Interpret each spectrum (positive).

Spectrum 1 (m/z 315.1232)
315.1223;1.00 = C18H19O5+ (precursor)
297.1126;0.16 = C18H17O4+ loss of H2O
269.1182;0.23 = C17H17O3+ loss of CH2O2
255.1017;0.17 = C16H15O3+ loss of C2H4O2
250.8998;0.15
213.0919;0.22 = C14H13O2+ loss of C4H6O3
199.0763;0.13 = C13H11O2+ loss of C5H8O3
194.9116;0.12
185.0976;0.11 = C13H13O+ loss of C5H6O4
177.0554;0.11 = C10H9O3+ loss of C8H10O2
171.0809;0.12 = C12H11O+ loss of C6H8O4
147.0446;0.29 = C9H7O2+ loss of C9H12O3
145.0653;0.11 = C10H9O+ loss of C8H10O4
143.0860;0.14 = C11H11+ loss of C7H8O5
109.0657;0.12 = C7H9O+
95.0499;0.15 = C6H7O+
91.0549;0.15 = C7H7+
79.0550;0.15 = C6H7+
Interpretation: Composition C18H19O5+; not identified further. Observed at 4.1 min.

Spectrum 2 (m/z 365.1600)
365.1595;0.52 = C19H25O7+ (precursor)
347.1490;1.00 = C19H23O6+ loss of H2O
329.1392;0.10 = C19H21O5+ loss of 2 H2O
315.1227;0.38 = C18H19O5+ loss of CH6O2
305.1016;0.10
297.1122;0.10 = C18H17O4+ loss of CH8O3
281.1025;0.07 = C14H17O6+ loss of C5H8O
277.1074;0.32 = C15H17O5+ loss of C4H8O2
275.0919;0.07 = C15H15O5+ loss of C4H10O2
263.0919;0.06 = C14H15O5+ loss of C5H10O2
249.0759;0.10 = C13H13O5+ loss of C6H12O2
245.0807;0.20 = C14H13O4+ loss of C5H12O3
243.0644;0.06
231.0657;0.06 = C13H11O4+ loss of C6H14O3
175.0757;0.06 = C11H11O2+ loss of C8H14O5
125.0239;0.06 = C6H5O3+
115.0395;0.44 = C5H7O3+
87.0447;0.07 = C4H7O2+
Interpretation: C19H25O7+; most likely C19H24O7 as [M+H]+. No structure assigned. Observed at 3.5 min.

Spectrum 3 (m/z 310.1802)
310.1804;1.00 = C20H24NO2+ (precursor)
269.1539;0.37 = C18H21O2+ loss of C2H3N
268.1702;0.18 = C18H22NO+ loss of C2H2O
227.1431;0.20 = C16H19O+ loss of C4H5NO
209.1328;0.23 = C16H17+ loss of C4H7NO2
181.1013;0.20 = C14H13+ loss of C6H11NO2
167.0857;0.22 = C13H11+ loss of C7H13NO2
157.0653;0.15 = C11H9O+ loss of C9H15NO
155.0860;0.11 = C12H11+ loss of C8H13NO2
149.0601;0.11 = C9H9O2+ loss of C11H15N
143.0857;0.13 = C11H11+ loss of C9H13NO2
131.0856;0.13 = C10H11+ loss of C10H13NO2
129.0703;0.13 = C10H9+ loss of C10H15NO2
117.0704;0.10 = C9H9+ loss of C11H15NO2
107.0495;0.10 = C7H7O+
105.0703;0.14 = C8H9+
91.0549;0.17 = C7H7+
79.0550;0.10 = C6H7+
Interpretation: Ion formula probably C20H24NO2+. Observed at 5.4 min.

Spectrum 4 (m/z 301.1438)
301.1435;0.45 = C18H21O4+ (precursor)
283.1328;0.25 = C18H19O3+ loss of H2O
181.1011;0.24 = C14H13+ loss of C4H8O4
177.0548;0.92 = C10H9O3+ loss of C8H12O
167.0859;0.29 = C13H11+ loss of C5H10O4
157.0648;0.22 = C11H9O+ loss of C7H12O3
149.0599;1.00 = C9H9O2+ loss of C9H12O2
143.0859;0.25 = C11H11+ loss of C7H10O4
133.1016;0.34 = C10H13+ loss of C8H8O4
131.0860;0.22 = C10H11+ loss of C8H10O4
129.0703;0.31 = C10H9+ loss of C8H12O4
121.0651;0.21 = C8H9O+ loss of C10H12O3
105.0703;0.29 = C8H9+ loss of C10H12O4
95.0497;0.35 = C6H7O+
93.0705;0.29 = C7H9+
91.0548;0.33 = C7H7+
81.0706;0.32 = C6H9+
79.0550;0.28 = C6H7+
Interpretation: Composition C18H21O4+; not identified further. Observed at 4.7 min.

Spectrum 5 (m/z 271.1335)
271.1335;1.00 = C17H19O3+ (precursor)
243.1393;0.10 = C16H19O2+ loss of CO
229.1227;0.38 = C15H17O2+ loss of C2H2O
227.1087;0.10 = C15H15O2+ loss of C2H4O
211.1480;0.29
211.1130;0.21 = C15H15O+ loss of C2H4O2
197.0965;0.13 = C14H13O+ loss of C3H6O2
187.1125;0.12 = C13H15O+ loss of C4H4O2
183.1169;0.14 = C14H15+ loss of C3H4O3
183.0802;0.10
173.0968;0.12 = C12H13O+ loss of C5H6O2
169.1011;0.38 = C13H13+ loss of C4H6O3
159.0811;0.13 = C11H11O+ loss of C6H8O2
155.0863;0.18 = C12H11+ loss of C5H8O3
131.0859;0.11 = C10H11+ loss of C7H8O3
119.0866;0.10 = C9H11+ loss of C8H8O3
105.0705;0.13 = C8H9+ loss of C9H10O3
91.0548;0.10 = C7H7+ loss of C10H12O3
Interpretation: Composition C17H19O3+; not identified further. Observed at 4.4 min.

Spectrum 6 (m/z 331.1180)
313.1077;0.75 = C18H17O5+ loss of H2O
285.1143;0.10 = C17H17O4+ loss of CH2O2
257.0816;0.15 = C15H13O4+ loss of C3H6O2
239.1075;0.11 = C16H15O2+ loss of C2H4O4
239.0707;0.11 = C15H11O3+ loss of C3H8O3
217.0503;0.15 = C12H9O4+ loss of C6H10O2
197.0971;0.10 = C14H13O+ loss of C4H6O5
197.0603;0.15 = C13H9O2+ loss of C5H10O4
175.0392;0.49 = C10H7O3+ loss of C8H12O3
169.1011;0.09 = C13H13+ loss of C5H6O6
147.0442;1.00 = C9H7O2+ loss of C9H12O4
145.0652;0.12 = C10H9O+ loss of C8H10O5
141.0698;0.15 = C11H9+ loss of C7H10O6
131.0497;0.10 = C9H7O+
129.0703;0.09 = C10H9+
123.0444;0.80 = C7H7O2+
115.0397;0.16 = C5H7O3+
91.0547;0.32 = C7H7+
Interpretation: C18H19O6+; most likely C18H18O6 as [M+H]+. No structure assigned. Observed at 4.3 min.
Candidates for C18H18O6 [M+H]+, with the chance of each: Americanol A, OCC=Cc1ccc2c(c1)OC(CO)C(c1ccc(O)c(O)c1)O2, p=0.07; Isoamericanol A, OCC=Cc1ccc2c(c1)OC(c1ccc(O)c(O)c1)C(CO)O2, p=0.04; sesamin dicatechol, Oc1ccc(C2OCC3C(c4ccc(O)c(O)c4)OCC23)cc1O, p=0.04; other, p=0.85

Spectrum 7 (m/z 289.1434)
289.1440;0.24 = C17H21O4+ (precursor)
175.0756;0.54 = C11H11O2+ loss of C6H10O2
151.1120;0.90 = C10H15O+ loss of C7H6O3
149.1329;0.22 = C11H17+ loss of C6H4O4
147.0807;0.24 = C10H11O+ loss of C7H10O3
133.1015;0.22 = C10H13+ loss of C7H8O4
133.0650;0.23 = C9H9O+ loss of C8H12O3
125.0236;0.28 = C6H5O3+ loss of C11H16O
107.0859;0.26 = C8H11+ loss of C9H10O4
105.0703;0.35 = C8H9+ loss of C9H12O4
95.0498;0.80 = C6H7O+ loss of C11H14O3
93.0705;0.57 = C7H9+ loss of C10H12O4
91.0549;0.30 = C7H7+ loss of C10H14O4
90.9773;0.40
83.0499;0.28 = C5H7O+
81.0706;0.49 = C6H9+
81.0342;1.00 = C5H5O+
79.0550;0.36 = C6H7+
Interpretation: Composition C17H21O4+; not identified further. Observed at 5.1 min.

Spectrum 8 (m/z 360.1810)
360.1811;1.00 = C20H26NO5+ (precursor)
342.1704;0.12 = C20H24NO4+ loss of H2O
234.0763;0.26 = C12H12NO4+ loss of C8H14O
190.0861;0.08 = C11H12NO2+ loss of C9H14O3
188.0710;0.07 = C11H10NO2+ loss of C9H16O3
164.0709;0.08 = C9H10NO2+ loss of C11H16O3
154.1231;0.11 = C9H16NO+
137.0962;0.12 = C9H13O+
136.1122;0.07 = C9H14N+
134.0603;0.08 = C8H8NO+
119.0858;0.09 = C9H11+
111.0808;0.13 = C7H11O+
110.0605;0.14 = C6H8NO+
109.1017;0.16 = C8H13+
95.0861;0.08 = C7H11+
93.0705;0.15 = C7H9+
91.0549;0.11 = C7H7+
79.0550;0.09 = C6H7+
Interpretation: Composition C20H26NO5+; not identified further. Observed at 4.6 min.

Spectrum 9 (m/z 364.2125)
269.1538;0.31 = C18H21O2+ loss of C2H9NO3
227.1425;0.17
209.1325;0.37
181.1017;0.50 = C14H13+ loss of C6H17NO5
171.0810;0.17 = C12H11O+ loss of C8H19NO4
167.0857;1.00 = C13H11+ loss of C7H19NO5
166.0779;0.23 = C13H10+•
165.0703;0.21 = C13H9+ loss of C7H21NO5
155.0857;0.23 = C12H11+
153.0702;0.18 = C12H9+
143.0860;0.25 = C11H11+
141.0702;0.24 = C11H9+
131.0860;0.29 = C10H11+
129.0703;0.51 = C10H9+
117.0703;0.35 = C9H9+
105.0707;0.20 = C8H9+
91.0548;0.32 = C7H7+
79.0549;0.18 = C6H7+
Interpretation: C20H30NO5+; most likely C20H26O5 as [M+NH4]+. No structure assigned. Likely class: Fatty Acyls. Observed at 5.0 min.

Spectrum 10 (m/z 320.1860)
320.1859;0.99 = C18H26NO4+ (precursor)
285.1487;0.64 = C18H21O3+ loss of H2O + NH3
257.1539;0.60 = C17H21O2+ loss of CH5NO2
243.1382;0.83 = C16H19O2+ loss of C2H7NO2
225.1275;0.56 = C16H17O+ loss of C2H9NO3
215.1433;0.59 = C15H19O+ loss of C3H7NO3
197.1326;0.58 = C15H17+ loss of C3H9NO4
173.0962;0.82 = C12H13O+ loss of C6H13NO3
169.1013;0.65 = C13H13+ loss of C5H13NO4
155.0857;0.99 = C12H11+ loss of C6H15NO4
145.1013;0.93 = C11H13+ loss of C7H13NO4
143.0857;0.69 = C11H11+ loss of C7H15NO4
141.0699;0.70 = C11H9+ loss of C7H17NO4
131.0858;0.98 = C10H11+ loss of C8H15NO4
129.0701;1.00 = C10H9+ loss of C8H17NO4
117.0702;0.72 = C9H9+
105.0704;0.62 = C8H9+
91.0548;0.84 = C7H7+
Interpretation: Ion formula probably C18H26NO4+. Observed at 4.6 min.

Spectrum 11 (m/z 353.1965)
335.1856;0.22 = C19H27O5+ loss of H2O
321.1697;0.08 = C18H25O5+ loss of CH4O
303.1598;0.03
223.0960;0.04
167.1068;0.47 = C10H15O2+ loss of C9H14O4
149.0963;1.00 = C10H13O+
139.1121;0.04 = C9H15O+
131.0858;0.30 = C10H11+
125.0964;0.17 = C8H13O+
123.0808;0.31 = C8H11O+
121.1016;0.04 = C9H13+
115.0394;0.82 = C5H7O3+
107.0860;0.53 = C8H11+
99.0445;0.10 = C5H7O2+
95.0496;0.13 = C6H7O+
93.0703;0.03
87.0447;0.12 = C4H7O2+
79.0548;0.06 = C6H7+
Interpretation: Ion formula probably C19H29O6+. Observed at 5.2 min.

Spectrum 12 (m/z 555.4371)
555.4373;1.00 = C31H59N2O6+ (precursor)
439.3907;0.08 = C26H51N2O3+ loss of C5H8O3
393.2567;0.02
380.3163;0.56 = C23H42NO3+ loss of C8H17NO3
336.3258;0.02 = C22H42NO+
282.2775;0.02
265.2525;0.03 = C18H33O+
247.2424;0.02
135.1170;0.02
121.1018;0.03 = C9H13+
116.0710;0.23 = C5H10NO2+
111.1173;0.01
109.1017;0.02
97.1019;0.06 = C7H13+
93.0703;0.01
88.0765;0.02
83.0863;0.04 = C6H11+
81.0703;0.02
Interpretation: Composition C31H59N2O6+; not identified further. Observed at 5.2 min.

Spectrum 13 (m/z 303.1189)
303.1188;1.00 = C12H19N2O7+ (precursor)
288.0956;0.10 = C11H16N2O7+•
267.0976;0.02 = C12H15N2O5+ loss of 2 H2O
257.1142;0.02 = C11H17N2O5+ loss of CH2O2
244.1057;0.09 = C10H16N2O5+•
242.0905;0.01
200.1157;0.32
185.0919;0.02 = C8H13N2O3+ loss of C4H6O4
168.0656;0.01
164.0940;0.01
152.0707;0.01
151.0867;0.03 = C8H11N2O+ loss of C4H8O6
111.8792;0.01
84.9605;0.01
Interpretation: C12H19N2O7+; most likely C12H18N2O7 as [M+H]+. No structure assigned. Observed at 0.7 min.
Candidates for C12H18N2O7 [M+H]+, with the chance of each: Mycosporine-2-glycine, COC1=C(NCC(=O)O)CC(O)(CO)CC1=NCC(=O)O, p=0.35; CNC1=C(OC)C(=NC(C(=O)O)C(=O)O)CC(O)(CO)C1 (in silico), p=0.05; CCN=C1CC(O)(C(=O)O)C(O)C(NCC(=O)O)=C1OC (in silico), p=0.03; other, p=0.57

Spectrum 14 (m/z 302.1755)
285.1490;0.27 = C18H21O3+ loss of NH3
267.1379;0.30 = C18H19O2+ loss of H2O + NH3
243.1380;0.30 = C16H19O2+ loss of C2H5NO
241.1227;0.33 = C16H17O2+ loss of C2H7NO
239.1434;0.21 = C17H19O+ loss of CH5NO2
225.1271;0.24
225.0916;0.26 = C15H13O2+ loss of C3H11NO
203.1069;0.20 = C13H15O2+ loss of C5H9NO
173.0964;1.00 = C12H13O+ loss of C6H11NO2
161.0963;0.32 = C11H13O+ loss of C7H11NO2
155.0857;0.34 = C12H11+ loss of C6H13NO3
145.1014;0.60 = C11H13+ loss of C7H11NO3
143.0857;0.25 = C11H11+ loss of C7H13NO3
131.0859;0.23 = C10H11+ loss of C8H13NO3
129.0701;0.18 = C10H9+ loss of C8H15NO3
117.0702;0.22 = C9H9+ loss of C9H15NO3
113.0602;0.32 = C6H9O2+ loss of C12H15NO
105.0703;0.22 = C8H9+ loss of C10H15NO3
Interpretation: Composition C18H24NO3+; not identified further. Observed at 5.2 min.

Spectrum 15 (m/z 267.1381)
267.1382;1.00 = C18H19O2+ (precursor)
249.1276;0.18 = C18H17O+ loss of H2O
239.1437;0.09 = C17H19O+ loss of CO
225.1275;0.14 = C16H17O+ loss of C2H2O
223.1116;0.07 = C16H15O+ loss of C2H4O
221.1329;0.20 = C17H17+ loss of CH2O2
211.1118;0.16 = C15H15O+ loss of C3H4O
207.1171;0.32 = C16H15+ loss of C2H4O2
195.0808;0.07 = C14H11O+ loss of C4H8O
193.1016;0.13 = C15H13+ loss of C3H6O2
192.0937;0.09 = C15H12+•
183.0807;0.07 = C13H11O+ loss of C5H8O
179.0857;0.18 = C14H11+ loss of C4H8O2
178.0775;0.10 = C14H10+•
169.1013;0.07 = C13H13+ loss of C5H6O2
167.0856;0.10 = C13H11+ loss of C5H8O2
165.0700;0.11 = C13H9+ loss of C5H10O2
141.0699;0.08 = C11H9+ loss of C7H10O2
Interpretation: Composition C18H19O2+; not identified further. Co-elutes with scan 14, which gives this ion as a fragment: possibly formed in the source. Observed at 5.2 min.

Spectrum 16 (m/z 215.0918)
197.0811;0.70 = C10H13O4+ loss of H2O
183.0654;0.22 = C9H11O4+ loss of CH4O
169.0860;0.07 = C9H13O3+ loss of CH2O2
165.0548;0.19 = C9H9O3+ loss of CH6O2
155.0704;0.15 = C8H11O3+ loss of C2H4O2
139.0755;0.04 = C8H11O2+ loss of C2H4O3
137.0599;0.60 = C8H9O2+ loss of C2H6O3
123.0444;0.14 = C7H7O2+ loss of C3H8O3
115.0393;1.00 = C5H7O3+ loss of C5H8O2
109.0652;0.04 = C7H9O+ loss of C3H6O4
95.0497;0.08 = C6H7O+ loss of C4H8O4
87.0447;0.20 = C4H7O2+ loss of C6H8O3
85.0291;0.03
Interpretation: C10H15O5+; most likely C10H14O5 as [M+H]+. No structure assigned. Observed at 3.3 min.

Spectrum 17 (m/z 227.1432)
227.1432;0.94 = C16H19O+ (precursor)
199.1121;0.09 = C14H15O+ loss of C2H4
185.0963;0.97 = C13H13O+ loss of C3H6
184.0887;0.13 = C13H12O+•
183.0807;0.07 = C13H11O+ loss of C3H8
181.1012;0.11 = C14H13+ loss of C2H6O
171.0807;0.09 = C12H11O+ loss of C4H8
167.0857;1.00 = C13H11+ loss of C3H8O
166.0782;0.07
165.0703;0.09 = C13H9+ loss of C3H10O
157.1014;0.14 = C12H13+ loss of C4H6O
155.0855;0.13 = C12H11+ loss of C4H8O
145.1013;0.09 = C11H13+ loss of C5H6O
143.0858;0.23 = C11H11+ loss of C5H8O
141.0701;0.11 = C11H9+ loss of C5H10O
129.0701;0.20 = C10H9+ loss of C6H10O
91.0549;0.10 = C7H7+ loss of C9H12O
90.9773;0.57
Interpretation: Composition C16H19O+; not identified further. Observed at 5.1 min.

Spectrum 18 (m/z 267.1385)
267.1386;1.00 = C18H19O2+ (precursor)
249.1281;0.10 = C18H17O+ loss of H2O
239.1430;0.11 = C17H19O+ loss of CO
225.1275;0.13 = C16H17O+ loss of C2H2O
221.1342;0.16 = C17H17+ loss of CH2O2
220.9066;0.16
207.1171;0.81 = C16H15+ loss of C2H4O2
202.8961;0.09
193.1017;0.24 = C15H13+ loss of C3H6O2
192.0935;0.37 = C15H12+•
183.0808;0.11 = C13H11O+ loss of C5H8O
179.0859;0.42 = C14H11+ loss of C4H8O2
178.0780;0.20 = C14H10+•
169.1017;0.10 = C13H13+ loss of C5H6O2
167.0863;0.11 = C13H11+ loss of C5H8O2
165.0702;0.19 = C13H9+ loss of C5H10O2
129.0704;0.11 = C10H9+ loss of C8H10O2
91.0549;0.12 = C7H7+ loss of C11H12O2
Interpretation: Composition C18H19O2+; not identified further. Observed at 4.3 min.

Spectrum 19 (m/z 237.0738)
237.0735;1.00 = C10H14NaO5+ (precursor)
219.0994;0.02
219.0631;0.47 = C10H12NaO4+ loss of H2O
218.0390;0.01
213.9229;0.08
205.0461;0.02
183.9121;0.04
181.0861;0.02
177.0913;0.02
172.9774;0.02
163.0758;0.02 = C10H11O2+ loss of H3NaO3
149.0598;0.02
135.0809;0.01
91.0549;0.01
Interpretation: C10H14NaO5+; most likely C10H14O5 as [M+Na]+. No structure assigned. Observed at 3.3 min.

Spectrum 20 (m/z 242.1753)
242.1762;0.17 = C13H24NO3+ (precursor)
189.1278;0.17 = C13H17O+ loss of 2 H2O + NH3
165.1274;0.36 = C11H17O+ loss of C2H7NO2
163.1124;0.17 = C11H15O+ loss of C2H9NO2
161.1328;0.34 = C12H17+ loss of CH7NO3
151.1119;0.18 = C10H15O+ loss of C3H9NO2
147.1171;0.33 = C11H15+ loss of C2H9NO3
137.0967;0.22 = C9H13O+ loss of C4H11NO2
133.1017;0.29 = C10H13+ loss of C3H11NO3
123.1170;0.22 = C9H15+ loss of C4H9NO3
121.1015;0.64 = C9H13+ loss of C4H11NO3
119.0860;0.31 = C9H11+ loss of C4H13NO3
109.1017;1.00 = C8H13+ loss of C5H11NO3
109.0653;0.35 = C7H9O+ loss of C6H15NO2
107.0862;0.41 = C8H11+ loss of C5H13NO3
105.0705;0.22 = C8H9+ loss of C5H15NO3
95.0862;0.21 = C7H11+ loss of C6H13NO3
95.0497;0.50 = C6H7O+ loss of C7H17NO2
Interpretation: C13H24NO3+; most likely C13H20O3 as [M+NH4]+. No structure assigned. Observed at 4.7 min.

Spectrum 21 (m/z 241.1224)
241.1225;1.00 = C16H17O2+ (precursor)
213.1287;0.17 = C15H17O+ loss of CO
199.1121;0.39 = C14H15O+ loss of C2H2O
199.0767;0.19 = C13H11O2+ loss of C3H6
195.1178;0.21 = C15H15+ loss of CH2O2
185.0971;0.12 = C13H13O+ loss of C3H4O
181.1023;0.43 = C14H13+ loss of C2H4O2
171.0812;0.13 = C12H11O+ loss of C4H6O
167.0863;0.21 = C13H11+ loss of C3H6O2
166.0786;0.22 = C13H10+•
165.0706;0.19 = C13H9+ loss of C3H8O2
157.1022;0.10 = C12H13+ loss of C4H4O2
153.0707;0.10 = C12H9+ loss of C4H8O2
143.0861;0.25 = C11H11+ loss of C5H6O2
141.0702;0.10 = C11H9+ loss of C5H8O2
131.0866;0.13 = C10H11+ loss of C6H6O2
129.0702;0.12 = C10H9+ loss of C6H8O2
128.0628;0.21 = C10H8+•
Interpretation: Composition C16H17O2+; not identified further. Observed at 4.6 min.

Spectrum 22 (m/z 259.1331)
259.1333;1.00 = C16H19O3+ (precursor)
241.1232;0.13 = C16H17O2+ loss of H2O
231.1387;0.14 = C15H19O2+ loss of CO
217.1227;0.10 = C14H17O2+ loss of C2H2O
213.1282;0.13 = C15H17O+ loss of CH2O2
203.0696;0.09
199.1120;0.19 = C14H15O+ loss of C2H4O2
171.1174;0.17 = C13H15+ loss of C3H4O3
171.0808;0.18 = C12H11O+ loss of C4H8O2
157.1013;0.11 = C12H13+ loss of C4H6O3
147.0807;0.11 = C10H11O+ loss of C6H8O2
143.0860;0.19 = C11H11+ loss of C5H8O3
133.1016;0.10 = C10H13+ loss of C6H6O3
131.0860;0.11 = C10H11+ loss of C6H8O3
129.0700;0.17 = C10H9+ loss of C6H10O3
125.0234;0.11 = C6H5O3+ loss of C10H14
105.0705;0.11 = C8H9+ loss of C8H10O3
97.0290;0.19 = C5H5O2+ loss of C11H14O
Interpretation: Composition C16H19O3+; not identified further. Observed at 4.6 min.

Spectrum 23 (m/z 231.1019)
231.1018;1.00 = C14H15O3+ (precursor)
213.0910;0.13 = C14H13O2+ loss of H2O
203.1064;0.01
189.0912;0.02 = C12H13O2+ loss of C2H2O
185.0961;0.03 = C13H13O+ loss of CH2O2
172.0883;0.04 = C12H12O+•
171.0806;0.38 = C12H11O+ loss of C2H4O2
167.0854;0.02 = C13H11+ loss of CH2O2 + H2O
161.0966;0.01
158.0728;0.03
157.1016;0.01
157.0650;0.01
147.0804;0.01
145.0652;0.03 = C10H9O+ loss of C4H6O2
143.0857;0.04 = C11H11+ loss of C3H4O3
129.0701;0.03 = C10H9+ loss of C4H6O3
128.0622;0.03
115.0542;0.01
Interpretation: Composition C14H15O3+; not identified further. Observed at 4.4 min.

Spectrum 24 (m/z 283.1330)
283.1333;1.00 = C18H19O3+ (precursor)
265.1222;0.18 = C18H17O2+ loss of H2O
255.1389;0.18 = C17H19O2+ loss of CO
241.1225;0.24 = C16H17O2+ loss of C2H2O
237.1285;0.20 = C17H17O+ loss of CH2O2
223.1128;0.27 = C16H15O+ loss of C2H4O2
201.0912;0.13 = C13H13O2+ loss of C5H6O
195.1172;0.22 = C15H15+ loss of C3H4O3
185.0963;0.24 = C13H13O+ loss of C5H6O2
181.1015;0.15 = C14H13+ loss of C4H6O3
173.0963;0.11 = C12H13O+ loss of C6H6O2
167.0858;0.20 = C13H11+ loss of C5H8O3
165.0700;0.12 = C13H9+ loss of C5H10O3
159.0809;0.12 = C11H11O+ loss of C7H8O2
155.0859;0.10 = C12H11+ loss of C6H8O3
143.0859;0.11 = C11H11+ loss of C7H8O3
141.0697;0.10 = C11H9+ loss of C7H10O3
129.0703;0.14 = C10H9+ loss of C8H10O3
Interpretation: Composition C18H19O3+; not identified further. Observed at 4.7 min.

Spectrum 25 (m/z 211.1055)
211.1044;0.49 = C8H16N2NaO3+ (precursor)
193.1065;0.04
179.0351;0.03
152.1077;0.05
152.0319;0.79 = C5H7NNaO3+ loss of C3H9N
150.0306;0.05
149.0273;0.03
124.0372;1.00 = C4H7NNaO2+ loss of C4H9NO
115.0880;0.03
108.0424;0.28 = C4H7NNaO+ loss of C4H9NO2
87.9726;0.02
86.0973;0.03
Interpretation: C8H16N2NaO3+; most likely C8H16N2O3 as [M+Na]+. No structure assigned. Likely class: Carboxylic acids and derivatives. Observed at 0.6 min.
Candidates for C8H16N2O3 [M+Na]+, with the chance of each: DIBOA tetrahexose, C[N+](C)(C)C(CCC(N)=O)C(=O)[O-], p=0.25; other, p=0.75

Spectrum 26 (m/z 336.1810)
301.1433;0.14 = C18H21O4+ loss of H2O + NH3
137.0964;0.26 = C9H13O+ loss of C9H13NO4
129.0701;0.14 = C10H9+
123.0444;0.13 = C7H7O2+
119.0860;0.29 = C9H11+
117.0702;0.13 = C9H9+
115.0394;0.28 = C5H7O3+
111.0809;0.73 = C7H11O+
109.1017;1.00 = C8H13+
107.0861;0.28 = C8H11+
97.0653;0.13 = C6H9O+
95.0861;0.46 = C7H11+
95.0497;0.22 = C6H7O+
93.0705;0.99 = C7H9+
91.0549;0.59 = C7H7+
83.0863;0.58 = C6H11+
81.0706;0.35 = C6H9+
79.0550;0.50 = C6H7+
Interpretation: C18H26NO5+; most likely C18H22O5 as [M+NH4]+. No structure assigned. Observed at 4.7 min.

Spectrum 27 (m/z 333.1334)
333.1321;1.00 = C18H21O6+ (precursor)
315.1231;0.40 = C18H19O5+ loss of H2O
171.0809;0.50 = C12H11O+ loss of C6H10O5
165.0701;0.41 = C13H9+ loss of C5H12O6
147.0444;0.78 = C9H7O2+ loss of C9H14O4
143.0860;0.41 = C11H11+ loss of C7H10O6
131.0860;0.42 = C10H11+
125.0602;0.54 = C7H9O2+
125.0237;0.49 = C6H5O3+
119.0859;0.39 = C9H11+
117.0703;0.52 = C9H9+
109.0651;0.71 = C7H9O+
105.0705;0.43 = C8H9+
97.0654;0.42 = C6H9O+
95.0497;0.57 = C6H7O+
91.0549;0.65 = C7H7+
81.0706;0.54 = C6H9+
79.0550;0.43 = C6H7+
Interpretation: Composition C18H21O6+; not identified further. Observed at 4.1 min.

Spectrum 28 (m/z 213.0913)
213.0918;1.00 = C14H13O2+ (precursor)
185.0972;0.25 = C13H13O+ loss of CO
181.0493;0.24
171.0810;0.34 = C12H11O+ loss of C2H2O
167.0856;0.33 = C13H11+ loss of CH2O2
157.1014;0.10 = C12H13+ loss of C2O2
157.0649;0.15 = C11H9O+ loss of C3H4O
153.0701;0.20 = C12H9+ loss of C2H4O2
153.0553;0.17
143.0857;0.17 = C11H11+ loss of C3H2O2
135.1172;0.11
129.0699;0.24 = C10H9+ loss of C4H4O2
121.1016;0.12
115.0543;0.08 = C9H7+ loss of C5H6O2
97.1017;0.08
95.0861;0.14
85.0290;0.08 = C4H5O2+ loss of C10H8
81.0706;0.08 = C6H9+ loss of C8H4O2
Interpretation: Composition C14H13O2+; not identified further. Observed at 5.2 min.

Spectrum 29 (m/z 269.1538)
269.1537;1.00 = C18H21O2+ (precursor)
209.1327;0.97 = C16H17+ loss of C2H4O2
207.1170;0.19 = C16H15+ loss of C2H6O2
195.1171;0.21 = C15H15+ loss of C3H6O2
181.1013;0.68 = C14H13+ loss of C4H8O2
180.0934;0.17 = C14H12+•
179.0857;0.24 = C14H11+ loss of C4H10O2
169.1014;0.18 = C13H13+ loss of C5H8O2
167.0857;0.97 = C13H11+ loss of C5H10O2
166.0779;0.20 = C13H10+•
165.0700;0.22 = C13H9+ loss of C5H12O2
155.0856;0.28 = C12H11+ loss of C6H10O2
153.0700;0.19 = C12H9+ loss of C6H12O2
143.0857;0.26 = C11H11+ loss of C7H10O2
141.0700;0.30 = C11H9+ loss of C7H12O2
129.0701;0.34 = C10H9+ loss of C8H12O2
117.0703;0.23 = C9H9+ loss of C9H12O2
91.0548;0.40 = C7H7+ loss of C11H14O2
Interpretation: Composition C18H21O2+; not identified further. Observed at 5.1 min.

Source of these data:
Organism: Stachytarpheta cayennensis
Instrument: Q Exactive
Extract: methanol-water (4:1)
Latitude and longitude as deposited: 21.64 N, 158.07 W
Method: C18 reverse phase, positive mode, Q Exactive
Material: plant
Dataset: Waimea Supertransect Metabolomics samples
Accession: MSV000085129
